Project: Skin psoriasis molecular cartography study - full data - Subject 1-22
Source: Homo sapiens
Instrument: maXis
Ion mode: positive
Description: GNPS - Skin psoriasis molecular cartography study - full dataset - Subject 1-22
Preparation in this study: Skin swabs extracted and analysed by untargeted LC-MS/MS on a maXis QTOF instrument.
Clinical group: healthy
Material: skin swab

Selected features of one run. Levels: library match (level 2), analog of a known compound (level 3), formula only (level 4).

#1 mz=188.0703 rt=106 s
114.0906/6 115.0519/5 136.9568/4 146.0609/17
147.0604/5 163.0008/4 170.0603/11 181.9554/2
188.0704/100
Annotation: Composition C11H10NO2+; not identified further. Confidence 1.00.
Assigned peaks: 146.0609 C9H8NO+ (loss of C2H2O); 170.0603 C11H8NO+ (loss of H2O); 188.0704 C11H10NO2+ precursor

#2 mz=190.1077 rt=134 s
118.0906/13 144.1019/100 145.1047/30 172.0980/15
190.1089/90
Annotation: Composition C8H16NO4+; not identified further. Class: Carboxylic acids and derivatives. Confidence 1.00.
Assigned peaks: 144.1019 C7H14NO2+ (loss of CH2O2); 172.0980 C8H14NO3+ (loss of H2O); 190.1089 C8H16NO4+ precursor

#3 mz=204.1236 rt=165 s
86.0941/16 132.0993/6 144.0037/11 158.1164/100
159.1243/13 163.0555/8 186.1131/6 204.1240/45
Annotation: Composition C9H18NO4+; not identified further. Class: Carboxylic acids and derivatives. Confidence 0.92.
Assigned peaks: 158.1164 C8H16NO2+ (loss of CH2O2); 186.1131 C9H16NO3+ (loss of H2O); 204.1240 C9H18NO4+ precursor

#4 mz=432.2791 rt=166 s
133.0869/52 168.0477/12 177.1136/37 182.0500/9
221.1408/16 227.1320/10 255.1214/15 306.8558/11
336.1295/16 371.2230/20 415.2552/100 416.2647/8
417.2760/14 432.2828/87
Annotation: Composition C18H42NO10+; not identified further. This ion alone may not settle the call. Confidence 0.90.
Assigned peaks: 133.0869 C6H13O3+; 177.1136 C11H15NO+•; 221.1408 C13H19NO2+•; 415.2552 C18H39O10+ (loss of NH3); 432.2828 C18H42NO10+ precursor

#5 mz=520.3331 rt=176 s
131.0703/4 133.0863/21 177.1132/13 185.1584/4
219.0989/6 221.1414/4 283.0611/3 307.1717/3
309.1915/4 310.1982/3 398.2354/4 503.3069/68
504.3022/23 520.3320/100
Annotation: Composition C22H50NO12+; not identified further. Class: Organooxygen compounds. Confidence 1.00.
Assigned peaks: 131.0703 C6H11O3+; 133.0863 C6H13O3+; 177.1132 C8H17O4+; 503.3069 C22H47O12+ (loss of NH3); 504.3022 C21H46NO12+ (loss of CH4); 520.3320 C22H50NO12+ precursor

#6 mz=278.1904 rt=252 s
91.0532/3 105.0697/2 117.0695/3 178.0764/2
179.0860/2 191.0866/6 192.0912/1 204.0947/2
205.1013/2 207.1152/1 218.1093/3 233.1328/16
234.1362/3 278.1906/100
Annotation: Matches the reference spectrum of Amitriptyline. Formula C20H23N, ion [M+H]+, structure CN(C)CCC=C1c2ccccc2CCc2ccccc21. (Dibenzocycloheptenes).
Assigned peaks: 91.0532 C7H7+ benzyl/tropylium; 105.0697 C8H9+ (loss of C12H15N); 117.0695 C9H9+ (loss of C11H15N); 178.0764 C14H10+•; 179.0860 C14H11+ (loss of C6H13N); 191.0866 C15H11+ (loss of C5H13N); 205.1013 C16H13+ (loss of C4H11N); 207.1152 C16H15+ (loss of C4H9N); 218.1093 C17H14+•; 233.1328 C18H17+ (loss of C2H7N); 278.1906 C20H24N+ precursor

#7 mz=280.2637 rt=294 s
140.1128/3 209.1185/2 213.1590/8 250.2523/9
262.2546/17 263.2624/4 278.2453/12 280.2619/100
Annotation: Composition C18H34NO+; not identified further. Confidence 0.97.
Assigned peaks: 250.2523 C17H32N+ (loss of CH2O); 262.2546 C18H32N+ (loss of H2O); 280.2619 C18H34NO+ precursor

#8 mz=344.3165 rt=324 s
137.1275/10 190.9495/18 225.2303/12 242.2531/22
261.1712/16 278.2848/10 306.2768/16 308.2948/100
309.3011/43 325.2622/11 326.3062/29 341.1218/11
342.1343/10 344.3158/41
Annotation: Composition C20H42NO3+; not identified further. Confidence 0.99.
Assigned peaks: 278.2848 C19H36N+ (loss of CH6O3); 308.2948 C20H38NO+ (loss of 2 H2O); 326.3062 C20H40NO2+ (loss of H2O); 344.3158 C20H42NO3+ precursor

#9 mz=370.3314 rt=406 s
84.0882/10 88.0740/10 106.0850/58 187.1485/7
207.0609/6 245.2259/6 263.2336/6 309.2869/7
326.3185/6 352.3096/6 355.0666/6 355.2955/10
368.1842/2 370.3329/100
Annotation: Composition C22H44NO3+; not identified further. Confidence 0.96.
Assigned peaks: 106.0850 C4H12NO2+; 187.1485 C14H19+ (loss of C8H25NO3); 370.3329 C22H44NO3+ precursor

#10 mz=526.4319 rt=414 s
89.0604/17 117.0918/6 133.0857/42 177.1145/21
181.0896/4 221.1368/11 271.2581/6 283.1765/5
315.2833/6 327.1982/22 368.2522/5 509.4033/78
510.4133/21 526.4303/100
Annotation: Composition C27H60NO8+; not identified further. Class: Organooxygen compounds. Confidence 0.92.
Assigned peaks: 117.0918 C6H13O2+; 283.1765 C12H27O7+; 509.4033 C27H57O8+ (loss of NH3); 526.4303 C27H60NO8+ precursor

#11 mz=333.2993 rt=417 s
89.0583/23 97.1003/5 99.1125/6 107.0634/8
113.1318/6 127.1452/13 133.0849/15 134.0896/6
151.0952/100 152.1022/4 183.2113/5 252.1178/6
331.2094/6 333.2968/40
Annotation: C19H41O4+; most likely C19H40O4 as [M+H]+. No structure assigned. Class: Organooxygen compounds. Confidence 0.98.
Structure candidates for C19H40O4 [M+H]+, most likely first: 2-[2-(2-tridecoxyethoxy)ethoxy]ethanol, CCCCCCCCCCCCCOCCOCCOCCO (51%); 2-[2-[2-(11-methyldodecoxy)ethoxy]ethoxy]ethanol, CC(C)CCCCCCCCCCOCCOCCOCCO (5%); something else (44%)
Assigned peaks: 97.1003 C7H13+; 113.1318 C8H17+; 151.0952 C6H15O4+ (loss of C13H26); 183.2113 C13H27+ (loss of C6H14O4); 333.2968 C19H41O4+ precursor

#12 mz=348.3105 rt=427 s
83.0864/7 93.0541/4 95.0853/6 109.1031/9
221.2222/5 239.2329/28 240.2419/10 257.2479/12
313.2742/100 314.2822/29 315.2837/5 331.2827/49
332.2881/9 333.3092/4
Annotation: Tentative: MG 16:0 (C19H38O4, [M+NH4]+). Branching and the place of the chain on the backbone are not determined. Belongs to monoacylglycerol.
Assigned peaks: 83.0864 C6H11+; 95.0853 C7H11+; 257.2479 C16H33O2+ (loss of C3H9NO2); 313.2742 C19H37O3+ (loss of H2O + NH3); 331.2827 C19H39O4+ (loss of NH3)

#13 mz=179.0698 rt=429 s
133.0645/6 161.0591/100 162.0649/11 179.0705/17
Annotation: Composition C10H11O3+; not identified further. Class: Cinnamic acids and derivatives. Possibly formed in the source. Confidence 1.00.
Assigned peaks: 133.0645 C9H9O+ (loss of CH2O2); 161.0591 C10H9O2+ (loss of H2O); 179.0705 C10H11O3+ precursor

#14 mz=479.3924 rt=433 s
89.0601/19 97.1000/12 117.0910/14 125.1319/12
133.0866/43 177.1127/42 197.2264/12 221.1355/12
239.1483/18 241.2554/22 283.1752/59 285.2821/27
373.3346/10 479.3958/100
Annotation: Composition C26H55O7+; not identified further. Possibly formed in the source. Confidence 1.00.
Assigned peaks: 97.1000 C7H13+; 117.0910 C6H13O2+; 125.1319 C9H17+; 197.2264 C14H29+; 239.1483 C10H23O6+; 283.1752 C12H27O7+ (loss of C14H28); 479.3958 C26H55O7+ precursor

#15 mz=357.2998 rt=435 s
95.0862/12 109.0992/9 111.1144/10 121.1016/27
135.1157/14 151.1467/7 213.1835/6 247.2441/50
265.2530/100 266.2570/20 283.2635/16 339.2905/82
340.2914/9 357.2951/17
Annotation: C21H41O4+; most likely C21H40O4 as [M+H]+. No structure assigned. Class: Glycerolipids. Confidence 0.97.
Assigned peaks: 95.0862 C7H11+; 121.1016 C9H13+; 135.1157 C10H15+; 213.1835 C13H25O2+ (loss of C8H16O2); 265.2530 C18H33O+ (loss of C3H8O3); 283.2635 C18H35O2+ (loss of C3H6O2); 339.2905 C21H39O3+ (loss of H2O)

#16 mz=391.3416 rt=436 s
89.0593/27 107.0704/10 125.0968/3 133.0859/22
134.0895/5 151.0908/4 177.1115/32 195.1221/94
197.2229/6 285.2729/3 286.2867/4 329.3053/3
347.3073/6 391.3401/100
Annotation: C22H47O5+; most likely C22H46O5 as [M+H]+. No structure assigned. Class: Organooxygen compounds. Confidence 0.97.
Structure candidates for C22H46O5 [M+H]+, most likely first: 2-[2-[2-(2-tetradecoxyethoxy)ethoxy]ethoxy]ethanol, CCCCCCCCCCCCCCOCCOCCOCCOCCO (48%); something else (52%)
Assigned peaks: 107.0704 C4H11O3+; 195.1221 C8H19O5+ (loss of C14H28); 391.3401 C22H47O5+ precursor

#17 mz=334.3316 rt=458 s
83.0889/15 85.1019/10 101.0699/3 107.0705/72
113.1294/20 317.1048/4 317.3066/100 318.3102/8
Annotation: C19H44NO3+; most likely C19H40O3 as [M+NH4]+. No structure assigned. Confidence 0.93.
Structure candidates for C19H40O3 [M+NH4]+, most likely first: 2-(2-pentadecoxyethoxy)ethanol, CCCCCCCCCCCCCCCOCCOCCO (30%); CC(C)CCCCCCCCCCCCOCCOCCO (in silico) (3%); something else (67%)
Assigned peaks: 85.1019 C6H13+; 107.0705 C4H11O3+; 317.3066 C19H41O3+ (loss of NH3)

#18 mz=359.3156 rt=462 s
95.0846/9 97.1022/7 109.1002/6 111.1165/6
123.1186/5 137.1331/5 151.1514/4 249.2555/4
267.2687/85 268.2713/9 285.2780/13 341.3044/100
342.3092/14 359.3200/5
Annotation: Composition C21H43O4+; not identified further. Class: Glycerolipids. Confidence 1.00.
Assigned peaks: 95.0846 C7H11+; 97.1022 C7H13+; 109.1002 C8H13+; 111.1165 C8H15+; 137.1331 C10H17+; 249.2555 C18H33+ (loss of C3H10O4); 267.2687 C18H35O+ (loss of C3H8O3); 285.2780 C18H37O2+ (loss of C3H6O2); 341.3044 C21H41O3+ (loss of H2O)

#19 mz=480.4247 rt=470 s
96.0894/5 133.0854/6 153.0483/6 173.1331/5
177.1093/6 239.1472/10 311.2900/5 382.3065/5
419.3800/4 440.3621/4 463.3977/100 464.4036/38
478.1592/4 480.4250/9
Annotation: C26H58NO6+; most likely C26H54O6 as [M+NH4]+. No structure assigned. Class: Organooxygen compounds. Confidence 0.93.
Structure candidates for C26H54O6 [M+NH4]+, most likely first: 2-[2-[2-[2-(2-hexadecoxyethoxy)ethoxy]ethoxy]ethoxy]ethanol, CCCCCCCCCCCCCCCCOCCOCCOCCOCCOCCO (46%); something else (54%)
Assigned peaks: 173.1331 C13H17+; 239.1472 C10H23O6+; 463.3977 C26H55O6+ (loss of NH3); 480.4250 C26H58NO6+ precursor

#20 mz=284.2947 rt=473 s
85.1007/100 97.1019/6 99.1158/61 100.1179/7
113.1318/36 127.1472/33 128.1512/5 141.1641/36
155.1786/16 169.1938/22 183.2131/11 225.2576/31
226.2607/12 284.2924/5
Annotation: Composition C18H38NO+; not identified further. Confidence 0.99.
Assigned peaks: 85.1007 C6H13+ (loss of C12H25NO); 97.1019 C7H13+ (loss of C11H25NO); 99.1158 C7H15+ (loss of C11H23NO); 113.1318 C8H17+ (loss of C10H21NO); 127.1472 C9H19+ (loss of C9H19NO); 141.1641 C10H21+ (loss of C8H17NO); 155.1786 C11H23+ (loss of C7H15NO); 169.1938 C12H25+ (loss of C6H13NO); 225.2576 C16H33+ (loss of C2H5NO); 284.2924 C18H38NO+ precursor
